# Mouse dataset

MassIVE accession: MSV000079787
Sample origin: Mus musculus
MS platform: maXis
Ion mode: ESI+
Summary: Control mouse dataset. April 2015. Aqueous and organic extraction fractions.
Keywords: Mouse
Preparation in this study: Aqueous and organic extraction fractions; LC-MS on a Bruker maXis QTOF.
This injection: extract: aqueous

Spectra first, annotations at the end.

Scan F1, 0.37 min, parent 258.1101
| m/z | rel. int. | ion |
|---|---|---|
| 94.064 | 5 | C6H8N+ |
| 98.983 | 31 | H4O4P+ |
| 104.106 | 36 | C5H14NO+ |
| 120.895 | 5 |  |
| 124.038 | 19 | C6H6NO2+ |
| 124.999 | 100 | C2H6O4P+ |
| 131.007 | 9 |  |
| 132.073 | 8 |  |
| 132.099 | 7 |  |
| 137.044 | 19 |  |
| 142.032 | 5 |  |
| 146.028 | 8 |  |
| 152.073 | 5 |  |
| 153.066 | 8 | C5H14O3P+ |
| 157.004 | 6 |  |
| 158.093 | 7 |  |
| 166.062 | 27 | C5H13NO3P+ |
| 167.998 | 5 |  |
| 170.910 | 5 |  |
| 178.089 | 5 |  |
| 181.033 | 6 |  |
| 184.074 | 65 |  |
| 185.959 | 5 |  |
| 187.994 | 6 |  |
| 195.115 | 5 |  |
| 196.075 | 8 |  |
| 215.140 | 6 |  |
| 237.035 | 5 |  |
Scan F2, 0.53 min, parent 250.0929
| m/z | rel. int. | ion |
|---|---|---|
| 94.043 | 9 |  |
| 94.997 | 8 |  |
| 103.051 | 11 |  |
| 118.089 | 15 |  |
| 119.033 | 10 |  |
| 120.078 | 16 |  |
| 126.021 | 10 |  |
| 136.036 | 8 |  |
| 136.061 | 100 | C5H6N5+ |
| 137.045 | 27 | C5H5N4O+ |
| 137.068 | 8 |  |
| 143.027 | 7 |  |
| 146.969 | 8 |  |
| 150.987 | 7 |  |
| 158.975 | 8 |  |
| 160.044 | 12 |  |
| 161.054 | 8 |  |
| 161.072 | 7 |  |
| 166.939 | 9 |  |
| 168.982 | 8 |  |
| 174.998 | 8 |  |
| 176.050 | 8 |  |
| 177.023 | 7 |  |
| 181.979 | 7 |  |
| 186.018 | 12 |  |
| 204.932 | 8 |  |
| 209.049 | 8 |  |
| 248.159 | 10 |  |
Scan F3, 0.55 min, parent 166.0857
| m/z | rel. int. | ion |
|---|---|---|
| 91.053 | 4 |  |
| 93.069 | 3 | C7H9+ (*Cc1ccccc1) |
| 102.045 | 3 |  |
| 103.054 | 86 | C8H7+ |
| 104.057 | 9 |  |
| 107.048 | 2 | C7H7O+ |
| 119.072 | 3 |  |
| 120.080 | 100 | C8H10N+ phenylalanine immonium |
| 121.083 | 12 |  |
Scan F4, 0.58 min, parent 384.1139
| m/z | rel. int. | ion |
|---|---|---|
| 136.060 | 34 | C4H10NO4+ |
| 137.069 | 5 |  |
| 148.062 | 11 | C6H6N5+ |
| 152.051 | 5 |  |
| 162.076 | 22 |  |
| 163.968 | 7 |  |
| 166.130 | 8 |  |
| 171.024 | 5 |  |
| 172.106 | 5 |  |
| 188.055 | 11 |  |
| 189.058 | 7 |  |
| 192.052 | 21 | C7H6N5O2+ |
| 192.182 | 5 |  |
| 196.039 | 6 |  |
| 205.103 | 5 |  |
| 206.065 | 7 | C7H12NO6+ |
| 220.987 | 5 |  |
| 221.079 | 5 |  |
| 234.064 | 9 |  |
| 241.102 | 5 |  |
| 251.073 | 5 |  |
| 252.072 | 100 | C9H10N5O4+ |
| 253.074 | 20 |  |
| 257.106 | 5 |  |
| 288.197 | 5 |  |
| 295.193 | 6 |  |
| 320.115 | 5 |  |
| 324.692 | 5 |  |
Scan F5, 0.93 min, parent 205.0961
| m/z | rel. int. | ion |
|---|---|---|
| 91.051 | 6 |  |
| 103.055 | 4 |  |
| 115.053 | 31 | C9H7+ |
| 116.051 | 5 |  |
| 117.057 | 28 | C8H7N+• |
| 118.064 | 100 | C8H8N+ (*c1c[nH]c2ccccc12) |
| 119.068 | 11 |  |
| 127.053 | 4 | C10H7+ |
| 129.059 | 4 |  |
| 130.065 | 16 | C9H8N+ indolylmethyl (quinolinium) |
| 131.067 | 9 |  |
| 132.079 | 28 | C9H10N+ (*Cc1c[nH]c2ccccc12) |
| 133.083 | 6 |  |
| 140.053 | 5 |  |
| 142.064 | 32 | C10H8N+ |
| 143.072 | 55 | C10H9N+• |
| 144.079 | 53 |  |
| 145.062 | 4 |  |
| 145.086 | 5 |  |
| 146.059 | 92 | C9H8NO+ |
| 147.064 | 6 |  |
| 159.092 | 13 |  |
| 160.074 | 3 |  |
| 160.102 | 3 |  |
| 170.059 | 28 | C11H8NO+ |
| 171.060 | 4 |  |
| 188.070 | 20 | C11H10NO2+ |
| 189.077 | 4 |  |
Scan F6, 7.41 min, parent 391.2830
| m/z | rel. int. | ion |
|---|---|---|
| 107.088 | 9 |  |
| 133.100 | 13 | C10H13+ |
| 145.100 | 54 | C11H13+ |
| 147.115 | 13 | C11H15+ |
| 149.132 | 20 | C11H17+ |
| 159.117 | 10 | C12H15+ |
| 161.129 | 12 |  |
| 171.115 | 9 | C13H15+ |
| 187.147 | 12 | C14H19+ |
| 199.146 | 24 | C15H19+ |
| 201.162 | 23 | C15H21+ |
| 202.166 | 10 |  |
| 209.134 | 11 |  |
| 213.164 | 14 |  |
| 215.176 | 18 |  |
| 227.145 | 8 |  |
| 227.179 | 19 | C17H23+ |
| 245.151 | 11 | C16H21O2+ |
| 293.227 | 10 |  |
| 309.258 | 100 | C23H33+ |
| 310.257 | 34 |  |
| 319.237 | 9 |  |
| 327.268 | 8 | C23H35O+ |
| 337.250 | 29 | C24H33O+ |
| 338.255 | 9 |  |
| 355.262 | 35 | C24H35O2+ |
| 356.266 | 21 |  |
| 373.280 | 8 |  |
Scan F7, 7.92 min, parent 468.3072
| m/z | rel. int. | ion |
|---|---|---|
| 104.107 | 17 | C5H14NO+ |
| 124.999 | 10 | C2H6O4P+ |
| 163.015 | 4 | C5H8O4P+ |
| 166.063 | 4 | C5H13NO3P+ |
| 184.073 | 100 | C5H15NO4P+ |
| 185.077 | 6 |  |
| 258.111 | 3 |  |
| 285.242 | 8 | C17H33O3+ |
| 391.220 | 2 |  |
| 450.299 | 5 |  |
| 468.305 | 14 | C22H47NO7P+ precursor |
Scan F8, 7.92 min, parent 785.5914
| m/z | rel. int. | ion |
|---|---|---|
| 110.067 | 2 |  |
| 120.080 | 3 |  |
| 129.103 | 5 |  |
| 130.102 | 3 |  |
| 135.117 | 3 |  |
| 136.073 | 3 |  |
| 161.132 | 2 |  |
| 163.148 | 2 |  |
| 175.148 | 2 |  |
| 187.143 | 2 |  |
| 189.165 | 5 |  |
| 195.105 | 2 |  |
| 195.136 | 5 |  |
| 203.180 | 3 |  |
| 215.180 | 4 |  |
| 221.152 | 9 | C14H21O2+ |
| 229.197 | 2 |  |
| 243.205 | 3 |  |
| 247.169 | 2 |  |
| 337.249 | 2 |  |
| 339.266 | 12 | C24H35O+ |
| 340.273 | 4 |  |
| 355.263 | 3 |  |
| 357.278 | 100 | C24H37O2+ |
| 358.281 | 31 |  |
| 359.286 | 3 |  |
| 375.287 | 4 | C24H39O3+ |
| 376.298 | 3 |  |
Scan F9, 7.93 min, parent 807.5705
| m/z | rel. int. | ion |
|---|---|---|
| 110.073 | 3 |  |
| 120.079 | 3 |  |
| 127.091 | 3 |  |
| 129.100 | 5 |  |
| 136.078 | 4 |  |
| 141.101 | 3 |  |
| 143.118 | 3 |  |
| 155.080 | 3 |  |
| 171.116 | 3 |  |
| 187.149 | 4 |  |
| 199.106 | 3 |  |
| 201.087 | 3 |  |
| 203.114 | 4 |  |
| 228.130 | 3 |  |
| 244.118 | 3 |  |
| 304.090 | 3 |  |
| 369.178 | 3 |  |
| 413.265 | 18 |  |
| 414.271 | 6 |  |
| 415.280 | 100 |  |
| 416.285 | 15 |  |
| 433.290 | 8 | C24H42NaO5+ |
| 434.288 | 3 |  |
| 450.241 | 3 |  |
| 467.274 | 4 |  |
| 470.225 | 3 |  |
| 630.818 | 3 |  |
| 761.280 | 3 |  |
Scan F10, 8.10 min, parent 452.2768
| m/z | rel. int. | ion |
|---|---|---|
| 97.070 | 6 |  |
| 109.103 | 9 |  |
| 131.094 | 6 |  |
| 135.115 | 9 |  |
| 161.138 | 7 |  |
| 163.147 | 10 | C12H19+ |
| 181.023 | 6 |  |
| 184.073 | 19 | C5H15NO4P+ |
| 187.940 | 7 |  |
| 198.052 | 8 | C5H13NO5P+ |
| 216.065 | 6 |  |
| 219.211 | 6 |  |
| 237.222 | 9 |  |
| 243.948 | 6 |  |
| 280.262 | 21 | C18H34NO+ |
| 295.941 | 7 |  |
| 296.993 | 6 |  |
| 306.106 | 5 |  |
| 311.258 | 100 | C19H35O3+ |
| 312.261 | 16 |  |
| 321.266 | 6 |  |
| 323.226 | 6 |  |
| 341.233 | 8 |  |
| 342.237 | 7 | C15H37NO5P+ |
| 392.168 | 6 |  |
| 431.698 | 6 |  |
| 433.180 | 6 |  |
| 438.202 | 6 |  |
Scan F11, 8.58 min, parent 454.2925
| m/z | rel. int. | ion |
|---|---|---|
| 95.084 | 2 |  |
| 98.984 | 4 | H4O4P+ |
| 109.101 | 3 |  |
| 124.015 | 2 |  |
| 155.009 | 7 | C3H8O5P+ |
| 187.146 | 2 |  |
| 198.053 | 2 |  |
| 216.064 | 5 |  |
| 233.156 | 2 |  |
| 239.238 | 4 |  |
| 257.247 | 3 |  |
| 282.279 | 14 | C18H36NO+ |
| 283.277 | 3 |  |
| 311.258 | 2 |  |
| 313.273 | 100 | C19H37O3+ |
| 314.275 | 27 |  |
| 315.284 | 5 |  |
| 354.098 | 3 |  |
| 393.236 | 5 | C19H38O6P+ |
Scan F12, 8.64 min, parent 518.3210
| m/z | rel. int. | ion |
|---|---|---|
| 104.106 | 28 | C5H14NO+ |
| 105.108 | 3 |  |
| 146.981 | 21 | C2H5NaO4P+ |
| 180.955 | 3 |  |
| 184.073 | 21 |  |
| 313.272 | 24 | C19H37O3+ |
| 314.276 | 6 |  |
| 415.220 | 3 |  |
| 459.247 | 100 | C21H41NaO7P+ |
| 460.250 | 24 |  |
| 461.252 | 5 |  |
| 478.328 | 4 |  |
| 479.328 | 3 |  |
| 518.320 | 15 |  |
Scan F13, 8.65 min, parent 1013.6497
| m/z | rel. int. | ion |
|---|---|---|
| 104.106 | 21 | C5H14NO+ |
| 459.248 | 35 |  |
| 460.249 | 10 |  |
| 496.338 | 3 |  |
| 510.355 | 3 |  |
| 518.321 | 100 |  |
| 519.324 | 26 |  |
| 520.328 | 7 |  |
| 1013.648 | 19 | C48H100N2NaO14P2+ precursor |
Scan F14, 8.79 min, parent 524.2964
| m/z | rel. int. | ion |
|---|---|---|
| 104.106 | 3 |  |
| 124.999 | 7 | C2H6O4P+ |
| 155.008 | 5 |  |
| 173.023 | 4 |  |
| 184.073 | 100 | C5H15NO4P+ |
| 185.077 | 12 |  |
| 186.077 | 2 |  |
| 265.256 | 3 |  |
| 339.289 | 22 | C21H39O3+ |
| 340.292 | 7 |  |
| 352.281 | 3 |  |
| 522.352 | 3 |  |
Scan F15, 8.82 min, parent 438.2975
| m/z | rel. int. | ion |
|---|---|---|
| 98.982 | 4 |  |
| 155.009 | 7 | C3H8O5P+ |
| 266.284 | 100 | C18H36N+ |
| 267.287 | 21 |  |
| 284.294 | 27 | C18H38NO+ |
| 285.297 | 5 |  |
| 364.261 | 8 | C18H39NO4P+ |
| 420.285 | 8 | C21H43NO5P+ |
| 421.290 | 2 |  |
| 438.295 | 9 | C21H45NO6P+ precursor |
Scan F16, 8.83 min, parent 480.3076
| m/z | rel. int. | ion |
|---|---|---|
| 95.085 | 2 |  |
| 98.983 | 3 |  |
| 104.106 | 6 | C5H14NO+ |
| 107.086 | 2 |  |
| 121.099 | 5 |  |
| 124.998 | 3 |  |
| 125.098 | 3 |  |
| 134.105 | 2 |  |
| 135.118 | 5 |  |
| 155.012 | 6 |  |
| 166.068 | 3 |  |
| 177.165 | 4 |  |
| 184.073 | 11 | C5H15NO4P+ |
| 198.053 | 2 |  |
| 205.189 | 2 |  |
| 210.971 | 3 |  |
| 216.064 | 5 |  |
| 247.240 | 3 |  |
| 263.241 | 2 |  |
| 265.252 | 7 | C18H33O+ |
| 308.294 | 18 | C20H38NO+ |
| 309.297 | 6 |  |
| 310.305 | 2 |  |
| 339.225 | 2 |  |
| 339.288 | 100 | C21H39O3+ |
| 340.291 | 26 |  |
| 341.292 | 5 |  |
| 457.208 | 2 |  |
Scan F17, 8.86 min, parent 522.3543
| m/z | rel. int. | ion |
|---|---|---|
| 104.106 | 15 | C5H14NO+ |
| 124.999 | 6 | C2H6O4P+ |
| 184.073 | 100 | C5H15NO4P+ |
| 185.076 | 7 |  |
| 258.108 | 2 |  |
| 339.289 | 7 | C21H39O3+ |
| 504.345 | 5 | C26H51NO6P+ |
| 522.354 | 17 | C26H53NO7P+ precursor |
Scan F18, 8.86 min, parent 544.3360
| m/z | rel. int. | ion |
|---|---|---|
| 104.106 | 31 | C5H14NO+ |
| 105.106 | 3 |  |
| 124.999 | 7 |  |
| 146.980 | 26 | C2H5NaO4P+ |
| 147.985 | 2 |  |
| 162.944 | 3 |  |
| 166.061 | 3 |  |
| 176.989 | 2 |  |
| 184.073 | 100 |  |
| 185.073 | 2 |  |
| 258.112 | 2 |  |
| 339.285 | 18 | C19H40NaO3+ |
| 340.293 | 7 |  |
| 341.286 | 2 |  |
| 363.279 | 3 |  |
| 459.249 | 2 |  |
| 483.249 | 4 |  |
| 485.262 | 85 | C23H43NaO7P+ |
| 486.265 | 24 |  |
| 487.268 | 6 |  |
| 488.257 | 3 |  |
| 528.336 | 4 |  |
| 544.333 | 25 | C26H52NNaO7P+ precursor |
Scan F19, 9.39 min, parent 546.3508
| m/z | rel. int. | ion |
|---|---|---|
| 104.105 | 22 |  |
| 105.111 | 5 |  |
| 123.118 | 2 |  |
| 146.982 | 25 | C2H5NaO4P+ |
| 176.990 | 2 |  |
| 184.072 | 23 |  |
| 207.999 | 2 |  |
| 240.097 | 2 |  |
| 258.112 | 3 |  |
| 267.273 | 2 |  |
| 341.303 | 31 | C21H41O3+ |
| 342.310 | 4 |  |
| 443.250 | 6 | C21H41NaO6P+ |
| 460.215 | 3 |  |
| 461.261 | 12 |  |
| 462.264 | 4 |  |
| 477.224 | 7 |  |
| 487.278 | 100 | C23H45NaO7P+ |
| 488.283 | 26 |  |
| 489.282 | 6 |  |
| 495.231 | 3 |  |
| 506.354 | 3 |  |
| 513.809 | 2 |  |
| 524.363 | 4 |  |
| 530.356 | 2 |  |
| 534.255 | 3 |  |
| 543.343 | 2 |  |
| 546.350 | 25 | C26H54NNaO7P+ precursor |
Scan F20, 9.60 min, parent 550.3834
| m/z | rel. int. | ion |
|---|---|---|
| 69.948 | 3 |  |
| 98.987 | 3 |  |
| 104.105 | 16 |  |
| 124.999 | 8 | C2H6O4P+ |
| 166.059 | 6 |  |
| 184.073 | 100 | C5H15NO4P+ |
| 185.072 | 7 |  |
| 208.003 | 3 |  |
| 258.108 | 3 |  |
| 293.286 | 3 |  |
| 314.383 | 3 |  |
| 341.305 | 7 | C21H41O3+ |
| 349.965 | 3 |  |
| 367.320 | 8 | C23H43O3+ |
| 368.318 | 3 |  |
| 400.876 | 3 |  |
| 405.175 | 3 |  |
| 447.294 | 3 |  |
| 461.265 | 9 |  |
| 461.304 | 3 |  |
| 473.308 | 3 |  |
| 480.252 | 3 |  |
| 487.290 | 2 |  |
| 488.286 | 4 |  |
| 489.270 | 4 |  |
| 532.375 | 7 | C28H55NO6P+ |
| 533.373 | 3 |  |
| 550.384 | 22 | C28H57NO7P+ precursor |
Scan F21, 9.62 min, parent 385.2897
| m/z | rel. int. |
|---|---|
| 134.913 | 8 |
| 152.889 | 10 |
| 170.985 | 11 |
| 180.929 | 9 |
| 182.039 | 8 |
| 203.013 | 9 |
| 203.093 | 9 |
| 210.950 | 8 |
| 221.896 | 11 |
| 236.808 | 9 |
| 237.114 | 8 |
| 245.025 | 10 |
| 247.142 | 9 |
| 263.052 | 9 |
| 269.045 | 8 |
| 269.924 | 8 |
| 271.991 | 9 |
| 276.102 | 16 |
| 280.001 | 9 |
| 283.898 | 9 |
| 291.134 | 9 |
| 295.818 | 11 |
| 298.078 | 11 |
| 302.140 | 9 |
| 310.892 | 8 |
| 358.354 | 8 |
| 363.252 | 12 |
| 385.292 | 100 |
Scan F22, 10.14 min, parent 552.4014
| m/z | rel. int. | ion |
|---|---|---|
| 104.106 | 22 | C5H14NO+ |
| 166.063 | 12 | C12H8N+ |
| 180.929 | 9 |  |
| 184.073 | 100 | C5H15NO4P+ |
| 186.073 | 8 |  |
| 229.069 | 7 |  |
| 267.256 | 9 |  |
| 268.966 | 8 |  |
| 336.091 | 7 |  |
| 343.214 | 8 |  |
| 344.395 | 10 |  |
| 367.303 | 9 |  |
| 369.336 | 41 | C23H45O3+ |
| 370.338 | 11 |  |
| 413.065 | 8 |  |
| 431.397 | 8 |  |
| 448.006 | 7 |  |
| 453.215 | 8 |  |
| 460.024 | 8 |  |
| 462.421 | 8 |  |
| 477.291 | 9 |  |
| 490.323 | 7 |  |
| 495.187 | 7 |  |
| 498.394 | 10 |  |
| 532.320 | 9 |  |
| 534.391 | 12 | C28H57NO6P+ |
| 550.379 | 8 |  |
| 552.403 | 18 | C28H59NO7P+ precursor |

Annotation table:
F1 (258.1101): Composition C8H21NO6P+; not identified further.
F2 (250.0929): Composition C10H12N5O3+; not identified further. Estimated probability 0.97.
Possible structures (probability): 0.07 Adenosine, Nc1ncnc2c1ncn2C1OC(CO)C(O)C1O as [M+H-H2O]+ | 0.04 Nc1ncnc2c1ncn2C1OC(CO)C2OC21 as [M+H]+ | 0.89 something else
F3 (166.0857): Level 2: Phenylalanine | C9H11NO2 | [M+H]+ | NC(Cc1ccccc1)C(=O)O. (Organic acids and derivatives > Carboxylic acids and derivatives)
F4 (384.1139): Tentative: S-N6-succinyladenosine (C14H17N5O8, [M+H]+), C(CC(=O)O)(Nc1ncnc2c1ncn2C1OC(CO)C(O)C1O)C(=O)O, or a close isomer. Belongs to Purine nucleosides.
F5 (205.0961): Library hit: Tryptophan; C11H12N2O2; [M+H]+; NC(Cc1c[nH]c2ccccc12)C(=O)O. (Organoheterocyclic compounds > Indoles and derivatives)
F6 (391.2830): [M+H]+ of 12-Ketolithocholic acid (C24H38O4); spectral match. C(CC(C)C1CCC2C3CCC4CC(O)CCC4(C)C3CC(=O)C12C)C(=O)O
F7 (468.3072): lysophosphatidylcholine; LPC 14:0; C22H46NO7P; [M+H]+.
F8 (785.5914): Composition C48H81O8+; not identified further. Likely class: Steroids and steroid derivatives. Estimated probability 1.00.
Possible structures for C24H40O4 [2M+H]+ (probability): 0.30 Deoxycholic acid, CC(CCC(=O)O)C1CCC2C3CCC4CC(O)CCC4(C)C3CC(O)C12C | 0.13 ChenoDeoxyCholic acid, CC(CCC(=O)O)C1CCC2C3C(O)CC4CC(O)CCC4(C)C3CCC12C | 0.05 Hyodeoxycholic acid, CC(CCC(=O)O)C1CCC2C3CC(O)C4CC(O)CCC4(C)C3CCC12C | 0.04 CC(CCC(=O)O)C1CCC2C3CCC4CC(O)CCC4(C)C3C(O)CC12C | 0.03 1beta,3alpha-Dihydroxy-5beta-cholan-24-oic Acid, CC(CCC(=O)O)C1CCC2C3CCC4CC(O)CC(O)C4(C)C3CCC12C | 0.45 something else
F9 (807.5705): Composition C48H80NaO8+; not identified further.
F10 (452.2768): Composition C21H43NO7P+; not identified further. Likely class: Glycerophospholipids.
F11 (454.2925): LPE 16:0, C21H44NO7P, [M+H]+; lysophosphatidylethanolamine by its class-specific fragments.
F12 (518.3210): Lipid LPC 16:0 (C24H50NO7P, [M+Na]+); chains and positions are not fixed.
F13 (1013.6497): Composition C48H100N2NaO14P2+; not identified further. Likely class: Glycerophospholipids. Estimated probability 0.99.
F14 (524.2964): Lipid LPS 18:1 (C24H46NO9P, [M+H]+); chains and positions are not fixed.
F15 (438.2975): Level 3: C21H44NO6P | [M+H]+ | LPE O-16:1 or isomer. Class: ether lysophosphatidylethanolamine.
F16 (480.3076): Composition C23H47NO7P+; not identified further. Likely class: Glycerophospholipids. Estimated probability 1.00.
F17 (522.3543): Lipid: LPC 18:1 (C26H52NO7P, [M+H]+).
F18 (544.3360): Composition C26H52NNaO7P+; not identified further. Likely class: Glycerophospholipids.
F19 (546.3508): Level 3: C26H54NO7P | [M+Na]+ | LPC 18:0 or isomer.
F20 (550.3834): Level 3: LPC 20:1 | C28H56NO7P | [M+H]+.
F21 (385.2897): No annotation.
F22 (552.4014): lysophosphatidylcholine; LPC 20:0; C28H58NO7P; [M+H]+.
